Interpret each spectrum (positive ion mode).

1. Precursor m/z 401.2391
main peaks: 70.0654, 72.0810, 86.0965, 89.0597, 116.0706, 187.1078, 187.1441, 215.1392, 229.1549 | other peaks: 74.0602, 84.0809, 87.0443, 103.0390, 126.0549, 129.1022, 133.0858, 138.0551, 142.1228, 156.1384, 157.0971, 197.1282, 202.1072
Ion C18H33N4O6+, likely [M+H]+ of C18H32N4O6; structure open. Class: Polypeptides. Estimated probability 0.98. It comes off at 2.0 min.
Fragment ions: 70.0654 = C4H8N+; 72.0810 = C4H10N+; 74.0602 = C3H8NO+; 84.0809 = C5H10N+; 86.0965 = C5H12N+; 87.0443 = C4H7O2+; 89.0597 = C4H9O2+; 103.0390 = C4H7O3+; 116.0706 = C5H10NO2+; 126.0549 = C6H8NO2+; 129.1022 = C6H13N2O+; 138.0551 = C7H8NO2+; 142.1228 = C8H16NO+; 156.1384 = C9H18NO+; 157.0971 = C7H13N2O2+; 187.1078 = C8H15N2O3+; 187.1441 = C9H19N2O2+; 197.1282 = C10H17N2O2+; 202.1072 = C9H16NO4+; 215.1392 = C10H19N2O3+; 229.1549 = C11H21N2O3+

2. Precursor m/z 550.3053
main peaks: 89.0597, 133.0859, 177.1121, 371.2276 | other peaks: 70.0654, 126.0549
Ion C22H48NO14+, likely [M+NH4]+ of C22H44O14; structure open. Class: Organooxygen compounds. Estimated probability 0.99. It comes off at 2.2 min.
Candidates for C22H44O14 [M+NH4]+, with the chance of each: OCCOCCOCCOCCOCCOCCOCCOCCOC1OC(CO)C(O)C(O)C1O (in silico) (20%); something else (80%)
Fragment ions: 89.0597 = C4H9O2+; 177.1121 = C8H17O4+; 371.2276 = C16H35O9+

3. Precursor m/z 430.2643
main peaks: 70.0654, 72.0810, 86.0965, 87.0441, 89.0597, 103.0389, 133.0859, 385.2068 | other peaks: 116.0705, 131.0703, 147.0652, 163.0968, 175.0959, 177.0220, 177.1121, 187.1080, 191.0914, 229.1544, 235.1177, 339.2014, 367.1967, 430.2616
The ion is C18H40NO10+. Estimated probability 0.97. It comes off at 2.3 min.
Fragment ions: 87.0441 = C4H7O2+; 89.0597 = C4H9O2+; 103.0389 = C4H7O3+; 131.0703 = C6H11O3+; 147.0652 = C6H11O4+; 163.0968 = C7H15O4+; 175.0959 = C8H15O4+; 177.1121 = C8H17O4+; 191.0914 = C8H15O5+; 235.1177 = C10H19O6+; 339.2014 = C15H31O8+ (loss of C3H9NO2); 367.1967 = C16H31O9+ (loss of C2H9NO); 385.2068 = C16H33O10+ (loss of C2H7N); 430.2616 = precursor

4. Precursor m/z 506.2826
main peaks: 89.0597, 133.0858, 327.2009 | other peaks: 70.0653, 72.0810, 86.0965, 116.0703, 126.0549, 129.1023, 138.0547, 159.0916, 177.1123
Ion C20H44NO13+, likely [M+NH4]+ of C20H40O13; structure open. Class: Organooxygen compounds. Estimated probability 0.94. It comes off at 1.9 min.
Candidates for C20H40O13 [M+NH4]+, with the chance of each: OCCOCCOCCOCCOCCOCCOCCOC1OC(CO)C(O)C(O)C1O (in silico) (20%); something else (80%)
Fragment ions: 89.0597 = C4H9O2+; 177.1123 = C8H17O4+; 327.2009 = C14H31O8+

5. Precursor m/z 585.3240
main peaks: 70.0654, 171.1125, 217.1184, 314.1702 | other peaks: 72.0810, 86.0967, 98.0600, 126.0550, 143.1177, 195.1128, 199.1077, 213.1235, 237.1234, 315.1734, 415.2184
Ion C26H45N6O9+, likely [M+H]+ of C26H44N6O9; structure open. Class: Polypeptides. Estimated probability 0.99. It comes off at 1.9 min.
Fragment ions: 70.0654 = C4H8N+; 72.0810 = C4H10N+; 86.0967 = C5H12N+; 98.0600 = C5H8NO+; 126.0550 = C6H8NO2+; 143.1177 = C7H15N2O+; 171.1125 = C8H15N2O2+; 195.1128 = C10H15N2O2+; 199.1077 = C9H15N2O3+; 213.1235 = C10H17N2O3+; 217.1184 = C9H17N2O4+; 237.1234 = C12H17N2O3+; 314.1702 = C14H24N3O5+; 415.2184 = C18H31N4O7+

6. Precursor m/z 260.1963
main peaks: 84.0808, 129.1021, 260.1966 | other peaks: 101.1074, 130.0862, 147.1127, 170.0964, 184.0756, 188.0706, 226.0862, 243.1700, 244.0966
Formula C12H25N3O3, ion [M+H]+. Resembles H-Lys-Leu-OH (CC(C)CC(NC(=O)C(N)CCCCN)C(=O)O) but not peak for peak; possibly an isomer. The spectrum does not separate it from Lysyl-Isoleucine (CCC(C)C(NC(=O)C(N)CCCCN)C(=O)O). Class: Organic acids and derivatives > Carboxylic acids and derivatives. It comes off at 2.2 min.
Fragment ions: 84.0808 = C5H10N+; 101.1074 = C5H13N2+; 129.1021 = C6H13N2O+; 130.0862 = C6H12NO2+; 147.1127 = C6H15N2O2+; 243.1700 = C12H23N2O3+ (loss of NH3); 260.1966 = precursor

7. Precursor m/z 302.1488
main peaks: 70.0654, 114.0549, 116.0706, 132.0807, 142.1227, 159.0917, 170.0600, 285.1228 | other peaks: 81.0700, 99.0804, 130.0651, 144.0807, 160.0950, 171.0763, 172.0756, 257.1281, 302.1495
Tentative: trp-pro (C16H19N3O3, [M+H]+), c1(CC(N)C(=O)N2CCCC2C(=O)O)c[nH]c2ccccc12, or a close isomer. (Organic acids and derivatives / Carboxylic acids and derivatives). It comes off at 2.5 min.
Fragment ions: 132.0807 = C9H10N+; 144.0807 = C10H10N+; 159.0917 = C10H11N2+; 170.0600 = C11H8NO+; 257.1281 = C15H17N2O2+ (loss of CH3NO); 285.1228 = C16H17N2O3+ (loss of NH3); 302.1495 = precursor

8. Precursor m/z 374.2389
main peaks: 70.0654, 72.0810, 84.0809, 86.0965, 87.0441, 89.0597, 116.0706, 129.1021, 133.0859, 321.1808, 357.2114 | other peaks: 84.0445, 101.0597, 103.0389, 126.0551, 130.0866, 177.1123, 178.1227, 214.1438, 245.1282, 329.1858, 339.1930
The ion is C15H36NO9+. Estimated probability 0.99. It comes off at 2.0 min.
Fragment ions: 87.0441 = C4H7O2+; 89.0597 = C4H9O2+; 101.0597 = C5H9O2+; 103.0389 = C4H7O3+; 177.1123 = C8H17O4+; 178.1227 = C11H16NO+; 357.2114 = C15H33O9+ (loss of NH3)

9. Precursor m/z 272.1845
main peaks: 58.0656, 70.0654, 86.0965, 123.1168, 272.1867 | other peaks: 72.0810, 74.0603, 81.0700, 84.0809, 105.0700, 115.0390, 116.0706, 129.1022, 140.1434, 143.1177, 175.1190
Ion C14H26NO4+, likely [M+H]+ of C14H25NO4; structure open. Estimated probability 0.95. It comes off at 2.3 min.
Candidates for C14H25NO4 [M+H]+, with the chance of each: CC1(C)CC(OC(=O)CCCC(=O)O)CC(C)(C)N1 (38%); COC(=O)CCC(=O)OC1CC(C)(C)NC(C)(C)C1 (12%); CC(CC(=O)OC1CC(C)(C)NC(C)(C)C1)C(=O)O (5%); something else (45%)
Fragment ions: 58.0656 = C3H8N+; 70.0654 = C4H8N+; 72.0810 = C4H10N+; 74.0603 = C3H8NO+; 81.0700 = C6H9+; 84.0809 = C5H10N+; 86.0965 = C5H12N+; 105.0700 = C8H9+; 115.0390 = C5H7O3+; 116.0706 = C5H10NO2+; 123.1168 = C9H15+; 140.1434 = C9H18N+; 272.1867 = precursor

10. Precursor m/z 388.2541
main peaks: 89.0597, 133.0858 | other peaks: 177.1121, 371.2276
Octaethylene glycol, OCCOCCOCCOCCOCCOCCOCCOCCO; C16H34O9, [M+NH4]+. No standard was run. Class: Organooxygen compounds. Estimated probability 0.90. It comes off at 2.4 min.
Candidates for C16H34O9 [M+NH4]+, with the chance of each: Octaethylene glycol, OCCOCCOCCOCCOCCOCCOCCOCCO (90%); something else (10%)
Fragment ions: 89.0597 = C4H9O2+ (*CCOCCO); 177.1121 = C8H17O4+ (*CCOCCOCCOCCO); 371.2276 = C16H35O9+ (loss of NH3)

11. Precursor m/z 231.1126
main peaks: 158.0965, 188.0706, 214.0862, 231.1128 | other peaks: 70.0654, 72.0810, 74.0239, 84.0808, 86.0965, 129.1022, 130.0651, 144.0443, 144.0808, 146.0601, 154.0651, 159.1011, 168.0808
Neutral formula C13H14N2O2 ([M+H]+); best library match Tetrahydroharman-3-carboxylic acid, SMILES CC1NC(C(=O)O)Cc2c1[nH]c1ccccc21. Class: Harmala alkaloids. It comes off at 2.1 min.
Fragment ions: 74.0239 = C2H4NO2+; 130.0651 = C9H8N+ indolylmethyl (quinolinium); 144.0808 = C10H10N+ (loss of C3H5NO2); 146.0601 = C9H8NO+ (loss of C4H7NO); 154.0651 = C11H8N+ (loss of C2H7NO2); 158.0965 = C11H12N+ (loss of C2H3NO2); 168.0808 = C12H10N+ (loss of CH5NO2); 188.0706 = C11H10NO2+ (loss of C2H5N); 214.0862 = C13H12NO2+ (loss of NH3); 231.1128 = precursor

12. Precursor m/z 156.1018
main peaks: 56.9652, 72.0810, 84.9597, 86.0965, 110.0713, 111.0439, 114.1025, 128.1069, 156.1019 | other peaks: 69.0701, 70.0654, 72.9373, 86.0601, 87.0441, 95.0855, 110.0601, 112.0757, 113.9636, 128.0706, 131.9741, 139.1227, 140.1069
The ion is C8H14NO2+. Estimated probability 1.00. It comes off at 2.1 min.
Fragment ions: 69.0701 = C5H9+ (loss of C3H5NO2); 70.0654 = C4H8N+ (loss of C4H6O2); 72.0810 = C4H10N+ (loss of C4H4O2); 86.0601 = C4H8NO+ (loss of C4H6O); 86.0965 = C5H12N+ (loss of C3H2O2); 87.0441 = C4H7O2+ (loss of C4H7N); 95.0855 = C7H11+ (loss of CH3NO2); 110.0601 = C6H8NO+ (loss of C2H6O); 111.0439 = C6H7O2+ (loss of C2H7N); 112.0757 = C6H10NO+ (loss of C2H4O); 128.0706 = C6H10NO2+ (loss of C2H4); 128.1069 = C7H14NO+ (loss of CO); 156.1019 = precursor

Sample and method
Sample origin: Homo sapiens
Acquired on: Q Exactive
Study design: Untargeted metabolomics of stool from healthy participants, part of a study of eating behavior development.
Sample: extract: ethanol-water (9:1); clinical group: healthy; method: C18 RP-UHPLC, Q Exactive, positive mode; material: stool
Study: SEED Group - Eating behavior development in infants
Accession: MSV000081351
